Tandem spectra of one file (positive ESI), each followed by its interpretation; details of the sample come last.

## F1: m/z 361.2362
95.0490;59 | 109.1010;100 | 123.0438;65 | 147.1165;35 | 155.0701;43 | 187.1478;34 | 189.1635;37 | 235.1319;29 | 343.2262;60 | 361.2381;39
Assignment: Composition C22H33O4+; not identified further. Class: Prenol lipids. Retention time: 5.6 min.
Assigned peaks: 361.2381 C22H33O4+ (precursor); 343.2262 C22H31O3+ (H2O lost); 235.1319 C14H19O3+; 189.1635 C14H21+; 187.1478 C14H19+; 155.0701 C8H11O3+; 147.1165 C11H15+; 123.0438 C7H7O2+; 109.1010 C8H13+; 95.0490 C6H7O+

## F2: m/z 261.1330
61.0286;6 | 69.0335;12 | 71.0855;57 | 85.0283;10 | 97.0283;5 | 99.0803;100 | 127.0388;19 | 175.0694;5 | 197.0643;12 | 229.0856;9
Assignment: Composition C12H21O6+; not identified further. Retention time: 5.6 min.
Assigned peaks: 127.0388 C6H7O3+; 99.0803 C6H11O+; 97.0283 C5H5O2+; 85.0283 C4H5O2+; 71.0855 C5H11+; 69.0335 C4H5O+; 61.0286 C2H5O2+

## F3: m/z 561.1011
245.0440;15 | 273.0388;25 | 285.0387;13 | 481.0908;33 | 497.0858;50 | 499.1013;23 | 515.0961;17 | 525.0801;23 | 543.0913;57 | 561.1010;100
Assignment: Composition C29H21O12+; not identified further. Retention time: 5.6 min.
Assigned peaks: 561.1010 C29H21O12+ (precursor); 543.0913 C29H19O11+ (H2O lost); 525.0801 C29H17O10+ (2 H2O lost); 515.0961 C28H19O10+ (CH2O2 lost); 499.1013 C28H19O9+ (CH2O3 lost); 497.0858 C28H17O9+ (CH2O2 + H2O lost); 481.0908 C28H17O8+ (CH4O4 lost); 285.0387 C15H9O6+; 273.0388 C14H9O6+; 245.0440 C13H9O5+

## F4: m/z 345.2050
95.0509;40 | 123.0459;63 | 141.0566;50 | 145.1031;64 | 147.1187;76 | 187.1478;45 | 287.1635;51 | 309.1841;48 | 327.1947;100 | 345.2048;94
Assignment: Composition C21H29O4+; not identified further. Retention time: 5.7 min.
Assigned peaks: 345.2048 C21H29O4+ (precursor); 327.1947 C21H27O3+ (H2O lost); 309.1841 C21H25O2+ (2 H2O lost); 287.1635 C18H23O3+ (C3H6O lost); 187.1478 C14H19+

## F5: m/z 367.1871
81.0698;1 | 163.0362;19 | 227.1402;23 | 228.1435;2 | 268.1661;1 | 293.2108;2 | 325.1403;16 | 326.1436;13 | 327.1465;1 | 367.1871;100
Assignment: C21H28NaO4+; most likely C21H28O4 as [M+Na]+. No structure assigned. Retention time: 5.7 min.
Ranked candidates for C21H28O4 [M+Na]+: CC1CC(=O)C2=C(O1)OC1(C)CCC3C(C)(C)C=CC(=O)C3(C)C1C2 0.14; CC1CC2=C(CC3C(C)(CCC4C(C)(C)C=CC(=O)C43C)O2)C(=O)O1 0.05; CC(C=O)=CCCC(C)C1=CCC2(C)OC3=C(CC12)C(=O)CCC3O 0.04; not listed 0.77
Assigned peaks: 367.1871 C21H28NaO4+ (precursor); 325.1403 C18H22NaO4+ (C3H6 lost); 227.1402 C14H20NaO+; 163.0362 C7H8NaO3+; 81.0698 C6H9+

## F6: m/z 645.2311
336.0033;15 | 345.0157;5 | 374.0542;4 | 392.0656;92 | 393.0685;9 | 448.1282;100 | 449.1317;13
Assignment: Unknown. Retention time: 5.7 min.

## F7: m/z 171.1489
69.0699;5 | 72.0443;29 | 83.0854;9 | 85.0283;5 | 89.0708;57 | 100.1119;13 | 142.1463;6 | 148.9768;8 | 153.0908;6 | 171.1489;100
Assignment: C9H19N2O+; most likely C9H18N2O as [M+H]+. No structure assigned. Retention time: 5.7 min.
Assigned peaks: 171.1489 C9H19N2O+ (precursor); 100.1119 C6H14N+ (C3H5NO lost); 89.0708 C3H9N2O+ (C6H10 lost); 83.0854 C6H11+ (C3H8N2O lost); 72.0443 C3H6NO+ (C6H13N lost); 69.0699 C5H9+

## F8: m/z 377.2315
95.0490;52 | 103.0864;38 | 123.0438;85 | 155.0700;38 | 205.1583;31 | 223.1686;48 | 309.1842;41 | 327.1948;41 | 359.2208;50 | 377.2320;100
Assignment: Composition C22H33O5+; not identified further. Class: Prenol lipids. Retention time: 5.7 min.
Assigned peaks: 377.2320 C22H33O5+ (precursor); 359.2208 C22H31O4+ (H2O lost); 327.1948 C21H27O3+ (CH6O2 lost); 309.1842 C21H25O2+ (CH8O3 lost); 223.1686 C14H23O2+; 205.1583 C14H21O+; 155.0700 C8H11O3+; 123.0438 C7H7O2+; 95.0490 C6H7O+

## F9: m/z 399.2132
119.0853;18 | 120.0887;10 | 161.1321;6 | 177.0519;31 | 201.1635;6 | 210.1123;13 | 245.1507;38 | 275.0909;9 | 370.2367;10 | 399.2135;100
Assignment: C22H32NaO5+; most likely C22H32O5 as [M+Na]+. No structure assigned. Retention time: 5.7 min.
Assigned peaks: 399.2135 C22H32NaO5+ (precursor); 245.1507 C14H22NaO2+; 201.1635 C15H21+; 177.0519 C8H10NaO3+; 161.1321 C12H17+; 119.0853 C9H11+

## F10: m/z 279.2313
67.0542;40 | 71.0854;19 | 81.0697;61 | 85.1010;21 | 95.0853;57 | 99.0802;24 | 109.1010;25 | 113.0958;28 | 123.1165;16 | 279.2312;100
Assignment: Composition C18H31O2+; not identified further. Class: Fatty Acyls. Retention time: 5.7 min.
Assigned peaks: 279.2312 C18H31O2+ (precursor); 123.1165 C9H15+; 113.0958 C7H13O+; 109.1010 C8H13+; 99.0802 C6H11O+; 95.0853 C7H11+; 85.1010 C6H13+; 81.0697 C6H9+; 71.0854 C5H11+; 67.0542 C5H7+

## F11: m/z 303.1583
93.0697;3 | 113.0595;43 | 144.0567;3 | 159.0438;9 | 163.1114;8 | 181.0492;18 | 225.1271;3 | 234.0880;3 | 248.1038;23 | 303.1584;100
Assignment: Composition C18H23O4+; not identified further. Retention time: 5.7 min.
Assigned peaks: 303.1584 C18H23O4+ (precursor); 248.1038 C14H16O4+•; 225.1271 C16H17O+ (C2H6O3 lost); 181.0492 C9H9O4+; 163.1114 C11H15O+; 159.0438 C10H7O2+; 113.0595 C6H9O2+; 93.0697 C7H9+

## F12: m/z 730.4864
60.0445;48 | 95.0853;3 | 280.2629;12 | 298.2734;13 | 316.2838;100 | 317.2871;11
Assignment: Not annotated. Retention time: 5.7 min.

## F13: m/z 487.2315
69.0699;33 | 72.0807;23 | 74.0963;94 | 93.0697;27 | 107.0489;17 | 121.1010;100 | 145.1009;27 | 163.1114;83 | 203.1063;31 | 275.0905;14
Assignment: Composition C27H35O8+; not identified further. Retention time: 5.8 min.
Assigned peaks: 275.0905 C15H15O5+; 203.1063 C13H15O2+; 163.1114 C11H15O+; 145.1009 C11H13+; 107.0489 C7H7O+; 93.0697 C7H9+; 69.0699 C5H9+

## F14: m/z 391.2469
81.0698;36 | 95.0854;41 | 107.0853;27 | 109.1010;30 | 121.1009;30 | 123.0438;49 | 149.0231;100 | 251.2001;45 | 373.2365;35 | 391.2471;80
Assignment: Composition C23H35O5+; not identified further. Retention time: 5.8 min.
Assigned peaks: 391.2471 C23H35O5+ (precursor); 373.2365 C23H33O4+ (H2O lost); 251.2001 C16H27O2+; 149.0231 C8H5O3+; 123.0438 C7H7O2+; 109.1010 C8H13+; 107.0853 C8H11+; 95.0854 C7H11+; 81.0698 C6H9+

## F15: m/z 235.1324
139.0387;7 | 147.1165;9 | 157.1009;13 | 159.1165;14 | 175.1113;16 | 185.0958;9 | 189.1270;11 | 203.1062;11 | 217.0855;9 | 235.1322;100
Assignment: Composition C14H19O3+; not identified further. Retention time: 5.8 min.
Assigned peaks: 235.1322 C14H19O3+ (precursor); 203.1062 C13H15O2+ (CH4O lost); 189.1270 C13H17O+ (CH2O2 lost); 185.0958 C13H13O+ (CH6O2 lost); 175.1113 C12H15O+ (C2H4O2 lost); 159.1165 C12H15+ (C2H4O3 lost); 157.1009 C12H13+ (C2H6O3 lost); 147.1165 C11H15+ (C3H4O3 lost); 139.0387 C7H7O3+ (C7H12 lost)

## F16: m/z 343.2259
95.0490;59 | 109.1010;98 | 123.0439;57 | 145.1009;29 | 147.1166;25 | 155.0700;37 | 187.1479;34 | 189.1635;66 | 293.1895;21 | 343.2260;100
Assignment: Composition C22H31O3+; not identified further. Retention time: 5.8 min.
Assigned peaks: 343.2260 C22H31O3+ (precursor); 293.1895 C21H25O+ (CH6O2 lost); 189.1635 C14H21+; 187.1479 C14H19+; 155.0700 C8H11O3+; 147.1166 C11H15+; 145.1009 C11H13+; 123.0439 C7H7O2+; 109.1010 C8H13+; 95.0490 C6H7O+

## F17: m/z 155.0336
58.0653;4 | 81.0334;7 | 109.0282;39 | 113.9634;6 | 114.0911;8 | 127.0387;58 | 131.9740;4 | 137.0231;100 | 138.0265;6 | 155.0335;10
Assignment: C7H7O4+; most likely C7H6O4 as [M+H]+. No structure assigned. Retention time: 5.8 min.
Assigned peaks: 155.0335 C7H7O4+ (precursor); 137.0231 C7H5O3+ (H2O lost); 127.0387 C6H7O3+ (CO lost); 109.0282 C6H5O2+ (CH2O2 lost); 81.0334 C5H5O+ (C2H2O3 lost)

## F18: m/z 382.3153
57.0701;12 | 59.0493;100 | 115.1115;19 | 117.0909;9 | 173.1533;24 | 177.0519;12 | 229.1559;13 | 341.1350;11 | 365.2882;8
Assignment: C19H44NO6+; most likely C19H40O6 as [M+NH4]+. No structure assigned. Class: Organooxygen compounds. Retention time: 5.8 min.
Ranked candidates for C19H40O6 [M+NH4]+: 5,8,11,14-tetramethyl-4,7,10,13,16-pentaoxaicosan-2-ol, CCCCOCC(C)OCC(C)OCC(C)OCC(C)OCC(C)O 0.21; CCCCOC(C)COC(C)COC(C)COC(C)COC(C)CO 0.10; CC(C)COC(C)COC(C)COC(C)COC(C)COC(C)CO 0.06; not listed 0.63
Assigned peaks: 365.2882 C19H41O6+ (NH3 lost); 173.1533 C10H21O2+; 117.0909 C6H13O2+; 115.1115 C7H15O+; 59.0493 C3H7O+; 57.0701 C4H9+

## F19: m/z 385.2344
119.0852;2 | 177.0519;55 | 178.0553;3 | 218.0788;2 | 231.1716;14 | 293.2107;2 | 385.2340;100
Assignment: C22H34NaO4+; most likely C22H34O4 as [M+Na]+. No structure assigned. Class: Prenol lipids. Retention time: 5.8 min.
Ranked candidates for C22H34O4 [M+Na]+: Bicycloalternarene 5, COC1CCC(=O)C(CC2C(C(C)=CCC=C(C)C)CCC2(C)O)=C1O 0.07; Tricycloalternarene 11b, COC1CCC2=C(CC3C(C(C)CCCC(C)CO)=CCC3(C)O2)C1=O 0.05; Tricycloalternarene 11a, COC1CCC(=O)C2=C1OC1(C)CC=C(C(C)CCCC(C)CO)C1C2 0.03; not listed 0.85
Assigned peaks: 385.2340 C22H34NaO4+ (precursor); 293.2107 C18H29O3+ (C4H5NaO lost); 231.1716 C14H24NaO+; 177.0519 C8H10NaO3+; 119.0852 C9H11+

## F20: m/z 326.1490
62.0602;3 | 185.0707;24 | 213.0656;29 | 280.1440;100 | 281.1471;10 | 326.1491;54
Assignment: C18H20N3O3+; most likely C18H19N3O3 as [M+H]+. No structure assigned. Retention time: 5.9 min.
Ranked candidates for C18H19N3O3 [M+H]+: CCC(C)C(NC(=O)c1cc2c(cn1)[nH]c1ccccc12)C(=O)O 0.05; CC(C)CC(NC(=O)c1nccc2c1[nH]c1ccccc12)C(=O)O (in silico) 0.04; CC(C)CC(NC(=O)c1cc2c(cn1)[nH]c1ccccc12)C(=O)O 0.03; not listed 0.88
Assigned peaks: 326.1491 C18H20N3O3+ (precursor); 280.1440 C17H18N3O+ (CH2O2 lost); 213.0656 C12H9N2O2+; 185.0707 C11H9N2O+

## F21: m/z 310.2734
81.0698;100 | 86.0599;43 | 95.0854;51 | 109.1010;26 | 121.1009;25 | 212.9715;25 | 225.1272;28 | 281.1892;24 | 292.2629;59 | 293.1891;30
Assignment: Composition C19H36NO2+; not identified further. Retention time: 5.9 min.
Assigned peaks: 292.2629 C19H34NO+ (H2O lost); 109.1010 C8H13+; 95.0854 C7H11+; 86.0599 C4H8NO+; 81.0698 C6H9+

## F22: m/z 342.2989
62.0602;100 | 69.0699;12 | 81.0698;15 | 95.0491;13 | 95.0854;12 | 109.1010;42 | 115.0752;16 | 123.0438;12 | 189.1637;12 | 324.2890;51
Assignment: Composition C20H40NO3+; not identified further. Class: Organonitrogen compounds. Retention time: 5.9 min.
Assigned peaks: 324.2890 C20H38NO2+ (H2O lost); 123.0438 C7H7O2+; 115.0752 C6H11O2+; 109.1010 C8H13+; 95.0854 C7H11+; 95.0491 C6H7O+; 81.0698 C6H9+; 69.0699 C5H9+; 62.0602 C2H8NO+

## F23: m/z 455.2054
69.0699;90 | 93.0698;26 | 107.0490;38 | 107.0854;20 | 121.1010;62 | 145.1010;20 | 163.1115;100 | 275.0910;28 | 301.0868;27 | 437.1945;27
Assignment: Composition C26H31O7+; not identified further. Retention time: 5.9 min.
Assigned peaks: 437.1945 C26H29O6+ (H2O lost); 275.0910 C15H15O5+; 163.1115 C11H15O+; 145.1010 C11H13+; 107.0854 C8H11+; 107.0490 C7H7O+; 93.0698 C7H9+; 69.0699 C5H9+

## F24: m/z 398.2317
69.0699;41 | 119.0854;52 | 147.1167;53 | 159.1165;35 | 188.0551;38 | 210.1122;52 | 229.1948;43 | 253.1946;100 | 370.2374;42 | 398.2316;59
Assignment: C24H32NO4+; most likely C24H31NO4 as [M+H]+. No structure assigned. Retention time: 6.0 min.
Ranked candidates for C24H31NO4 [M+H]+: CC=CC=CC1C=CC2CC(C)C=CC2C1(C)C(O)=C1C(=O)NC(C(C)O)C1=O (in silico) 0.06; Altercrasin E, CC=CC1C=C2C=CC3CC(C)CCC3C2(C)C(=O)C12C(=O)NC(C(C)O)C2=O 0.06; not listed 0.88
Assigned peaks: 398.2316 C24H32NO4+ (precursor); 370.2374 C23H32NO3+ (CO lost); 253.1946 C19H25+; 229.1948 C17H25+; 210.1122 C11H16NO3+; 159.1165 C12H15+; 147.1167 C11H15+; 119.0854 C9H11+; 69.0699 C5H9+

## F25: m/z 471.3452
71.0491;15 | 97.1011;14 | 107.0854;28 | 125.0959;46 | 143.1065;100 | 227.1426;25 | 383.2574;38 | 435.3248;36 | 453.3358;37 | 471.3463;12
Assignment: Composition C30H47O4+; not identified further. Retention time: 6.0 min.
Assigned peaks: 471.3463 C30H47O4+ (precursor); 453.3358 C30H45O3+ (H2O lost); 435.3248 C30H43O2+ (2 H2O lost); 383.2574 C25H35O3+ (C5H12O lost); 227.1426 C16H19O+; 143.1065 C8H15O2+; 125.0959 C8H13O+; 107.0854 C8H11+; 97.1011 C7H13+; 71.0491 C4H7O+

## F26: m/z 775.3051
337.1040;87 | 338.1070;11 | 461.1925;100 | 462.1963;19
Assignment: No confident match or formula. Retention time: 6.0 min.

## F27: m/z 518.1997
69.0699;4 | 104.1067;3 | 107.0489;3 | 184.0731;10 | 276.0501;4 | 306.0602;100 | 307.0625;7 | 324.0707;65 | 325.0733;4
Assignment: Unassigned. Retention time: 6.0 min.

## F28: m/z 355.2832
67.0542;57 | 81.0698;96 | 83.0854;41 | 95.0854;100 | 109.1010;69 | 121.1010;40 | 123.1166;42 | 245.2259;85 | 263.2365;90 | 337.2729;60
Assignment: Composition C21H39O4+; not identified further. Retention time: 6.0 min.
Assigned peaks: 337.2729 C21H37O3+ (H2O lost); 263.2365 C18H31O+ (C3H8O3 lost); 245.2259 C18H29+; 123.1166 C9H15+; 109.1010 C8H13+; 95.0854 C7H11+; 83.0854 C6H11+; 81.0698 C6H9+; 67.0542 C5H7+

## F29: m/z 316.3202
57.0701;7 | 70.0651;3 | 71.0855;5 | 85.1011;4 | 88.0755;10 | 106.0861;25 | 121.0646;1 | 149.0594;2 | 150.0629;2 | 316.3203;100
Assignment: Composition C19H42NO2+; not identified further. Retention time: 6.0 min.
Assigned peaks: 316.3203 C19H42NO2+ (precursor); 85.1011 C6H13+; 71.0855 C5H11+; 57.0701 C4H9+

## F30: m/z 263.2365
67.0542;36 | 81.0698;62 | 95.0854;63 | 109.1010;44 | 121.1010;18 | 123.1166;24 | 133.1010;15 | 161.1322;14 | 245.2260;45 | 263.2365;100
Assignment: Composition C18H31O+; not identified further. Class: Fatty Acyls. Retention time: 6.0 min.
Assigned peaks: 263.2365 C18H31O+ (precursor); 245.2260 C18H29+ (H2O lost); 161.1322 C12H17+; 133.1010 C10H13+; 123.1166 C9H15+; 109.1010 C8H13+; 95.0854 C7H11+; 81.0698 C6H9+; 67.0542 C5H7+

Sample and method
Sample origin: Alternaria
Acquired on: Q Exactive
Sample: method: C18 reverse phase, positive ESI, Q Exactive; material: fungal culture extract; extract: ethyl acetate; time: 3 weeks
Dataset: Chemical and Genetic Fungal Diversity
Accession: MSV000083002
